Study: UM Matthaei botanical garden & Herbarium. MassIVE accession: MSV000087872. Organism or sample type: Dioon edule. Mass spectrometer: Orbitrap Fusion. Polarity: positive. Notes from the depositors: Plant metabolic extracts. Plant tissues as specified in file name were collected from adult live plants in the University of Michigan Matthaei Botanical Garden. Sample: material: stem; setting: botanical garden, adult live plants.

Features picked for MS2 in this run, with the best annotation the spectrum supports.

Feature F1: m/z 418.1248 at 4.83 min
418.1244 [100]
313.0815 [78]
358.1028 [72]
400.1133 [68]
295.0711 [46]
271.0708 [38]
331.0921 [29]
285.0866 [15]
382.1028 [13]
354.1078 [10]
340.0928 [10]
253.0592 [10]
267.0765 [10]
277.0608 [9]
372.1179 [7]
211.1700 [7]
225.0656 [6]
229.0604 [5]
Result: Level 4: C19H19N3O8 | [M+H]+.
Fragment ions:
  418.1244 C19H20N3O8+ precursor
  400.1133 C19H18N3O7+
  382.1028 C19H16N3O6+
  358.1028 C17H16N3O6+
  354.1078 C18H16N3O5+
  340.0928 C17H14N3O5+
  331.0921 C16H15N2O6+
  313.0815 C16H13N2O5+
  295.0711 C16H11N2O4+
  285.0866 C15H13N2O4+
  277.0608 C16H9N2O3+
  271.0708 C14H11N2O4+
  267.0765 C15H11N2O3+
  253.0592 C11H11NO6+•
  229.0604 C12H9N2O3+
  225.0656 C13H9N2O2+

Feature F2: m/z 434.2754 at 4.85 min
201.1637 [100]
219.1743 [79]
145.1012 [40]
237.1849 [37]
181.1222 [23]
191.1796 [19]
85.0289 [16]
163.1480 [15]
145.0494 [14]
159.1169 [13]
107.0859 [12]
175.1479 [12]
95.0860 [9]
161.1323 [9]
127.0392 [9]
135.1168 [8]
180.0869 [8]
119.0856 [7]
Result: Ion C21H40NO8+, likely [M+NH4]+ of C21H36O8; structure open. (p = 0.96).
Fragment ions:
  237.1849 C15H25O2+
  219.1743 C15H23O+
  201.1637 C15H21+
  191.1796 C14H23+
  181.1222 C11H17O2+
  180.0869 C6H14NO5+
  175.1479 C13H19+
  163.1480 C12H19+
  161.1323 C12H17+
  159.1169 C12H15+
  145.1012 C11H13+
  145.0494 C6H9O4+
  135.1168 C10H15+
  127.0392 C6H7O3+
  119.0856 C9H11+
  107.0859 C8H11+
  95.0860 C7H11+
  85.0289 C4H5O2+

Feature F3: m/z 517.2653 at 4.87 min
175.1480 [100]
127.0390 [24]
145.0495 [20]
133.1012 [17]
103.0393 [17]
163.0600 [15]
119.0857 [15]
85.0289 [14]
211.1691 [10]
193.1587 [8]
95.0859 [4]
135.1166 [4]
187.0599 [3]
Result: The ion is C25H41O11+. (p = 0.97).
Fragment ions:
  211.1691 C13H23O2+
  193.1587 C13H21O+
  175.1480 C13H19+
  163.0600 C6H11O5+
  145.0495 C6H9O4+
  133.1012 C10H13+
  127.0390 C6H7O3+
  119.0857 C9H11+
  103.0393 C4H7O3+
  95.0859 C7H11+
  85.0289 C4H5O2+

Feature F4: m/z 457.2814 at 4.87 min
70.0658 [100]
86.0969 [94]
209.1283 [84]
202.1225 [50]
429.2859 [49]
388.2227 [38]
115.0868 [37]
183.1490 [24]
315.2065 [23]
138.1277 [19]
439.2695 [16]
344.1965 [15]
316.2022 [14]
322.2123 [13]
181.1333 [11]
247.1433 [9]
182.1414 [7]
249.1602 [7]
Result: Ion C25H37N4O4+, likely [M+H]+ of C25H36N4O4; structure open. (p = 0.97).
Fragment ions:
  439.2695 C25H35N4O3+
  429.2859 C24H37N4O3+
  388.2227 C21H30N3O4+
  344.1965 C19H26N3O3+
  322.2123 C17H28N3O3+
  316.2022 C18H26N3O2+
  315.2065 C19H27N2O2+
  249.1602 C14H21N2O2+
  247.1433 C14H19N2O2+
  209.1283 C11H17N2O2+
  202.1225 C13H16NO+
  183.1490 C10H19N2O+
  181.1333 C10H17N2O+
  138.1277 C9H16N+
  115.0868 C5H11N2O+
  86.0969 C5H12N+
  70.0658 C4H8N+

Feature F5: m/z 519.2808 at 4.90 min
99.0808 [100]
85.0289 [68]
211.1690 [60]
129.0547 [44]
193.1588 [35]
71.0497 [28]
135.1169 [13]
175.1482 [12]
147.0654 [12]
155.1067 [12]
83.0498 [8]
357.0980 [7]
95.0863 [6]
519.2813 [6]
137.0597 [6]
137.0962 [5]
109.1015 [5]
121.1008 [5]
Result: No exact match. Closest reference: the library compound, CC1CCC2(O1)C(C)(C)CC(OC1OC(COC3OCC(O)(CO)C3O)C(O)C(O)C1O)CC2(C)O ([M+H-H2O]+ 505.2643), shifted by +14.0157 (+CH2). Ion formula C25H43O11+. The formula is firmer than the structure.
Fragment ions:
  519.2813 C25H43O11+ precursor
  211.1690 C13H23O2+
  193.1588 C13H21O+
  175.1482 C13H19+
  155.1067 C9H15O2+
  147.0654 C6H11O4+
  137.0962 C9H13O+
  135.1169 C10H15+
  129.0547 C6H9O3+
  121.1008 C9H13+
  109.1015 C8H13+
  99.0808 C6H11O+
  95.0863 C7H11+
  85.0289 C4H5O2+
  83.0498 C5H7O+
  71.0497 C4H7O+

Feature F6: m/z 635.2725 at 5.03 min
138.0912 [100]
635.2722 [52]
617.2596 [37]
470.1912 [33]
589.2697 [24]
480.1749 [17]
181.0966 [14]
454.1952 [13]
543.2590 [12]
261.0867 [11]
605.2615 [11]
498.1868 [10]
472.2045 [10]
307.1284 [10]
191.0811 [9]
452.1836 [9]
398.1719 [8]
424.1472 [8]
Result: Ion C33H39N4O9+, likely [M+H]+ of C33H38N4O9; structure open. Class: Tetrapyrroles and derivatives. (p = 0.91).
Fragment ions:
  635.2722 C33H39N4O9+ precursor
  617.2596 C33H37N4O8+
  605.2615 C32H37N4O8+
  498.1868 C25H28N3O8+
  470.1912 C24H28N3O7+
  454.1952 C21H30N2O9+•
  398.1719 C21H24N3O5+
  307.1284 C15H19N2O5+
  261.0867 C13H13N2O4+
  191.0811 C10H11N2O2+
  181.0966 C9H13N2O2+
  138.0912 C8H12NO+

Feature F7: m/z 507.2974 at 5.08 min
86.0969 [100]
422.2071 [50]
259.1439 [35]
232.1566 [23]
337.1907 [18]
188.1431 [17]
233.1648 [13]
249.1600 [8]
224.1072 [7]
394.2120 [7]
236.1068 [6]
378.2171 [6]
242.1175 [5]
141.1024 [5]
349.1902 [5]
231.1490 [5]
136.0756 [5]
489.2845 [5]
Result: Ion C29H39N4O4+, likely [M+H]+ of C29H38N4O4; structure open. (p = 0.97).
Fragment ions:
  422.2071 C24H28N3O4+
  394.2120 C23H28N3O3+
  378.2171 C23H28N3O2+
  349.1902 C22H25N2O2+
  337.1907 C21H25N2O2+
  259.1439 C15H19N2O2+
  249.1600 C14H21N2O2+
  242.1175 C15H16NO2+
  236.1068 C16H14NO+
  233.1648 C14H21N2O+
  232.1566 C14H20N2O+•
  231.1490 C14H19N2O+
  224.1072 C15H14NO+
  188.1431 C13H18N+
  141.1024 C7H13N2O+
  136.0756 C8H10NO+
  86.0969 C5H12N+

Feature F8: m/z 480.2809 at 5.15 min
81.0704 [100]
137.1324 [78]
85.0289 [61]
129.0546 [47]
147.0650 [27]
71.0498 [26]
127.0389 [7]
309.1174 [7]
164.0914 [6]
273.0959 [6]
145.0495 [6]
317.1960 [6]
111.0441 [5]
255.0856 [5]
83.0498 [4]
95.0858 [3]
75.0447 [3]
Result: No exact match. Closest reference: Linalyl beta-vicianoside, C=CC(C)(CCC=C(C)C)OC1OC(COC2OCC(O)C(O)C2O)C(O)C(O)C1O ([M+NH4]+ 466.2647), shifted by +14.0157 (+CH2). So [M+NH4]+ of C22H38O10. Reads as one more CH2 (methylated form or homolog). The scaffold is a hypothesis.
Fragment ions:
  317.1960 C16H29O6+
  309.1174 C12H21O9+
  255.0856 C12H15O6+
  164.0914 C6H14NO4+
  147.0650 C6H11O4+
  145.0495 C6H9O4+
  137.1324 C10H17+
  129.0546 C6H9O3+
  127.0389 C6H7O3+
  111.0441 C6H7O2+
  95.0858 C7H11+
  85.0289 C4H5O2+
  83.0498 C5H7O+
  81.0704 C6H9+
  75.0447 C3H7O2+
  71.0498 C4H7O+

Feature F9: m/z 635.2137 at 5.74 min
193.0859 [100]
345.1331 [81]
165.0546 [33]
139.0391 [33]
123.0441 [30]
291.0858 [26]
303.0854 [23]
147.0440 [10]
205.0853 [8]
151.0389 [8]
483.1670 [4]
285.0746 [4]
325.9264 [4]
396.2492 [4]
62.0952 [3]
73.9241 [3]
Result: Ion C34H35O12+, likely [M+H]+ of C34H34O12; structure open. (p = 0.99).
Fragment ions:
  345.1331 C19H21O6+
  291.0858 C15H15O6+
  205.0853 C12H13O3+
  193.0859 C11H13O3+
  165.0546 C9H9O3+
  151.0389 C8H7O3+
  147.0440 C9H7O2+
  139.0391 C7H7O3+
  123.0441 C7H7O2+

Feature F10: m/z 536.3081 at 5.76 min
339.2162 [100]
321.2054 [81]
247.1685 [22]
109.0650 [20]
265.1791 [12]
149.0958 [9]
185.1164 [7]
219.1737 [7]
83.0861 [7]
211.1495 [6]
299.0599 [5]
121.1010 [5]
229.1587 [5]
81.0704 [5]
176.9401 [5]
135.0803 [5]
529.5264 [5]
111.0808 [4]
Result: Ion C25H46NO11+, likely [M+NH4]+ of C25H42O11; structure open. (p = 0.94).
Fragment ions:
  339.2162 C19H31O5+
  265.1791 C16H25O3+
  247.1685 C16H23O2+
  229.1587 C16H21O+
  219.1737 C15H23O+
  185.1164 C10H17O3+
  149.0958 C10H13O+
  135.0803 C9H11O+
  121.1010 C9H13+
  111.0808 C7H11O+
  109.0650 C7H9O+
  83.0861 C6H11+
  81.0704 C6H9+

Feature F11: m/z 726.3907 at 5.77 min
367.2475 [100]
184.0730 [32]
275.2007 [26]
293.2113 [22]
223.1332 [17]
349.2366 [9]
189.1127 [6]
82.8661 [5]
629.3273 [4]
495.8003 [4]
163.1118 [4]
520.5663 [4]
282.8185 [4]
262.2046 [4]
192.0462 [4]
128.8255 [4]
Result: No annotation.

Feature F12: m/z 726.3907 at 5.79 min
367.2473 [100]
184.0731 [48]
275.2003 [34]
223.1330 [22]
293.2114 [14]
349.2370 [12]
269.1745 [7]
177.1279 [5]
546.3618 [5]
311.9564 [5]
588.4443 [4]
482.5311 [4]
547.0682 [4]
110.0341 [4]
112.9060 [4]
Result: Unassigned.
